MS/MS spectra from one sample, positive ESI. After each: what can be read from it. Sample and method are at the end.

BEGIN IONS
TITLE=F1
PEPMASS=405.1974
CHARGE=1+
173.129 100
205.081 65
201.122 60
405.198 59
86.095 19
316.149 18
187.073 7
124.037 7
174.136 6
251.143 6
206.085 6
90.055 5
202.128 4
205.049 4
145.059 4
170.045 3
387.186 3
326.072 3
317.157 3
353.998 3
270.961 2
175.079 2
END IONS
C16H29N4O8+; most likely C16H28N4O8 as [M+H]+. No structure assigned. Likely class: Polypeptides. (p = 0.95). Retention 1.8 min.
Annotated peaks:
  405.198: C16H29N4O8+ precursor
  316.149: C13H22N3O6+ loss of C3H7NO2
  205.081: C7H13N2O5+
  201.122: C9H17N2O3+
  173.129: C8H17N2O2+
  90.055: C3H8NO2+
  86.095: C5H12N+
Candidates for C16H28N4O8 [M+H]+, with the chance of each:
  CC(C)CC(NC(=O)C(N)CO)C(=O)NC(CC(=O)O)C(=O)NC(C)C(=O)O (in silico), p=17%
  not listed, p=83%

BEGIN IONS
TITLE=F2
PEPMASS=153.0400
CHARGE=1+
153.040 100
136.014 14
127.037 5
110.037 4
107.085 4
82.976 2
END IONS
C5H5N4O2+; most likely C5H4N4O2 as [M+H]+. No structure assigned. (p = 0.98). Retention 0.5 min.
Candidates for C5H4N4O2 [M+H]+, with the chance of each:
  Oxypurinol, O=c1nc2[nH][nH]cc-2c(=O)[nH]1, p=48%
  not listed, p=52%

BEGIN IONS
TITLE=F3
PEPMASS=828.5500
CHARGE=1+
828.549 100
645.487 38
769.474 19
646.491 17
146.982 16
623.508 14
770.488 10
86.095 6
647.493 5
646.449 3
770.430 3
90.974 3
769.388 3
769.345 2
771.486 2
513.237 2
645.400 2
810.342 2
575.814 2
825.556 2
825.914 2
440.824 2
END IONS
The ion is C46H80NNaO8P+. (p = 0.98). Retention 12.6 min.
Annotated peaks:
  828.549: C46H80NNaO8P+ precursor
  771.486: C43H73NaO8P+ loss of C3H7N
  769.474: C43H71NaO8P+ loss of C3H9N
  513.237: C27H39NaO6P+
  146.982: C2H5NaO4P+
  86.095: C5H12N+

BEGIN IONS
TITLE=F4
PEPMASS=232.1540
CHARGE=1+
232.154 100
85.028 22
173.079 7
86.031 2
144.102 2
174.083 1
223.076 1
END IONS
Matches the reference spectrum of CAR 4:0: C11H21NO4, ion [M+H]+. The spectrum gives chain length, not branching or attachment site. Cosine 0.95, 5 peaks. Retention 1.8 min.
Annotated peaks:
  232.154: C11H22NO4+ precursor
  173.079: C8H13O4+ loss of C3H9N
  144.102: C7H14NO2+ loss of C4H8O2
  85.028: C4H5O2+

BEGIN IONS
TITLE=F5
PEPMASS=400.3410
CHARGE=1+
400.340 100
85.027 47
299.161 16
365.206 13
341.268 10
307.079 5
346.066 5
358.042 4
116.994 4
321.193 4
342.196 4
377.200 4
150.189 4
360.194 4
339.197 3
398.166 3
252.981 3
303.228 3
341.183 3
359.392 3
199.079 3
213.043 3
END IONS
The ion is C23H46NO4+. (p = 0.98). Retention 4.9 min.
Annotated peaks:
  400.340: C23H46NO4+ precursor
  341.268: C20H37O4+ loss of C3H9N
  85.027: C4H5O2+

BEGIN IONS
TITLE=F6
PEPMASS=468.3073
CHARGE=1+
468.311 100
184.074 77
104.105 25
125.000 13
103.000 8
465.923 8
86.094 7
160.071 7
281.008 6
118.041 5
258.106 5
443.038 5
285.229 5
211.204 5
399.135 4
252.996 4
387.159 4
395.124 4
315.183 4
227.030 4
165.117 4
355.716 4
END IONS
The ion is C22H47NO7P+. Likely class: Glycerophospholipids. (p = 0.99). Retention 3.7 min.
Annotated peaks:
  468.311: C22H47NO7P+ precursor
  227.030: C6H12O7P+
  211.204: C14H27O+
  184.074: C5H15NO4P+
  125.000: C2H6O4P+

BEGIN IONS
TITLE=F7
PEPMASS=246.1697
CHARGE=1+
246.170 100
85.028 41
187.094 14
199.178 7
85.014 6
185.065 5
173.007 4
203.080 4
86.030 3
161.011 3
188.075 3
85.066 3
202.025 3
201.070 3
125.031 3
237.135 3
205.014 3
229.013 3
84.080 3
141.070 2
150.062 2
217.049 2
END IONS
The ion is C12H24NO4+. (p = 0.98). Retention 2.0 min.
Annotated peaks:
  246.170: C12H24NO4+ precursor
  85.028: C4H5O2+
  84.080: C5H10N+

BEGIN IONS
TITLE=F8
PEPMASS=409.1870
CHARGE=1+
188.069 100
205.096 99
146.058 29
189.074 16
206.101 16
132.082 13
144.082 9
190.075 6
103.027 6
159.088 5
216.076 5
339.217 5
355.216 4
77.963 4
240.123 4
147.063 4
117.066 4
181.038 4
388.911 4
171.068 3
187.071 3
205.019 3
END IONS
The ion is C22H25N4O4+. Likely class: Indoles and derivatives. (p = 0.99). Retention 1.8 min.
Annotated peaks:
  216.076: C11H10N3O2+
  205.096: C11H13N2O2+
  159.088: C5H11N4O2+
  132.082: C9H10N+

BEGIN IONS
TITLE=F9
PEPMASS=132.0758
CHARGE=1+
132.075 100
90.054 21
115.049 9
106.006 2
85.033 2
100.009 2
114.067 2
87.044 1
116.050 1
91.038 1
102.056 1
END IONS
C4H10N3O2+; most likely C4H9N3O2 as [M+H]+. No structure assigned. Likely class: Carboxylic acids and derivatives. (p = 0.94). Retention 0.3 min.
Annotated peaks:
  132.075: C4H10N3O2+ precursor
  115.049: C4H7N2O2+ loss of NH3
  114.067: C4H8N3O+ loss of H2O
  90.054: C3H8NO2+ loss of CH2N2
Candidates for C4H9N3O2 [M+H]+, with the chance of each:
  Creatine, CN(CC(=O)O)C(=N)N, p=39%
  2-carbamimidamidopropanoic acid, CC(NC(=N)N)C(=O)O, p=4%
  not listed, p=57%

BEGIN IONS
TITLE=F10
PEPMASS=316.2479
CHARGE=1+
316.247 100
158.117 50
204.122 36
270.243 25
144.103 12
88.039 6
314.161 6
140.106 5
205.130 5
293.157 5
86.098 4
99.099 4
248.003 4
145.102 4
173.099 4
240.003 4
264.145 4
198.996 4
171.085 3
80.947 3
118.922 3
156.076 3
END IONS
The ion is C17H34NO4+. (p = 0.96). Retention 3.0 min.
Annotated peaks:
  316.247: C17H34NO4+ precursor
  270.243: C16H32NO2+ loss of CH2O2
  204.122: C9H18NO4+
  158.117: C8H16NO2+
  145.102: C11H13+
  144.103: C7H14NO2+
  140.106: C8H14NO+
  88.039: C3H6NO2+

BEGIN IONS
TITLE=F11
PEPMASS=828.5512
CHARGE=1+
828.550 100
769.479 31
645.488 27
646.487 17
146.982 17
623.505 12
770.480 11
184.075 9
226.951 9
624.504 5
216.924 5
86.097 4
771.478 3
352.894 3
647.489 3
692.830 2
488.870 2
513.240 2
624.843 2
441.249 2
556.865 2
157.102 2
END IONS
The ion is C46H80NNaO8P+. (p = 0.98). Retention 14.6 min.
Annotated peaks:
  828.550: C46H80NNaO8P+ precursor
  769.479: C43H71NaO8P+ loss of C3H9N
  624.504: C35H72NNaO4P+
  513.240: C27H39NaO6P+
  184.075: C12H10NO+
  157.102: C12H13+
  146.982: C2H5NaO4P+
  86.097: C5H12N+

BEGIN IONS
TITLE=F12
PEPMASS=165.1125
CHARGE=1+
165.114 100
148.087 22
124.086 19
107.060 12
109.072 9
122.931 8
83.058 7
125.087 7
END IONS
The ion is C8H13N4+. (p = 1.00). Retention 14.7 min.
Annotated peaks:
  165.114: C8H13N4+ precursor
  148.087: C8H10N3+ loss of NH3
  124.086: C6H10N3+ loss of C2H3N
  107.060: C6H7N2+ loss of C2H6N2

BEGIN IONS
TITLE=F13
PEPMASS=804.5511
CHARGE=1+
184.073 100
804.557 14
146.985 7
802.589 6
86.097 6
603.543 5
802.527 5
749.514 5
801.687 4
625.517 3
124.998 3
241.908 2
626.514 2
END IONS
Lipid PC 38:7 (C46H78NO8P, [M+H]+); chains and positions are not fixed. (p = 0.94). Retention 10.6 min.
Annotated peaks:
  804.557: C46H79NO8P+ precursor
  749.514: C43H74O8P+ loss of C3H5N
  184.073: C5H15NO4P+
  146.985: C4H4O4P+
  86.097: C5H12N+

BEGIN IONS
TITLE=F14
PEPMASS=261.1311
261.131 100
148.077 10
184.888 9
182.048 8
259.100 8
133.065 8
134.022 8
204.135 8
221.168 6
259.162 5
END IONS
Not annotated. Retention 14.6 min.

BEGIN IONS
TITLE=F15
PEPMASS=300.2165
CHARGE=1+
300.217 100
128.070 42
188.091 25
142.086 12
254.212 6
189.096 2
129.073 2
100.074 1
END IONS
C16H30NO4+; most likely C16H29NO4 as [M+H]+. No structure assigned. (p = 0.99). Retention 2.8 min.
Annotated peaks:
  300.217: C16H30NO4+ precursor
  254.212: C15H28NO2+ loss of CH2O2
  188.091: C8H14NO4+
  142.086: C7H12NO2+
  128.070: C6H10NO2+
Candidates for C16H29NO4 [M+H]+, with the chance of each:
  4-(2-ethylhexoxy)-4-oxo-2-pyrrolidin-1-ylbutanoic acid, CCCCC(CC)COC(=O)CC(C(=O)O)N1CCCC1, p=22%
  CCCCC(CC)COC(=O)CCN1CCCC1C(=O)O (in silico), p=8%
  not listed, p=70%

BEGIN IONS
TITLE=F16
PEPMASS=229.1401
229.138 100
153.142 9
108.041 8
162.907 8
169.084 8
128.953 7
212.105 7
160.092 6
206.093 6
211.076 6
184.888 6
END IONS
Not annotated. Retention 11.3 min.

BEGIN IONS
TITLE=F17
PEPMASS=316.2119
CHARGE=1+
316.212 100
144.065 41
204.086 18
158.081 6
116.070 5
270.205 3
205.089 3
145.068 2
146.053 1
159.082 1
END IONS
C16H30NO5+; most likely C16H29NO5 as [M+H]+. No structure assigned. (p = 0.99). Retention 2.7 min.
Annotated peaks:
  316.212: C16H30NO5+ precursor
  270.205: C15H28NO3+ loss of CH2O2
  204.086: C8H14NO5+
  158.081: C7H12NO3+
  144.065: C6H10NO3+
  116.070: C5H10NO2+

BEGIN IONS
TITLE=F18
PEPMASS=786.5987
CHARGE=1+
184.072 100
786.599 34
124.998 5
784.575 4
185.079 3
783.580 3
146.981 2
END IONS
The ion is C44H85NO8P+. Likely class: Glycerophospholipids. (p = 1.00). Retention 8.9 min.
Annotated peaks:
  786.599: C44H85NO8P+ precursor
  184.072: C5H15NO4P+

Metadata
MS platform: maXis
Run type: pooled QC
Data set: CalTech murine model autism study
Keywords: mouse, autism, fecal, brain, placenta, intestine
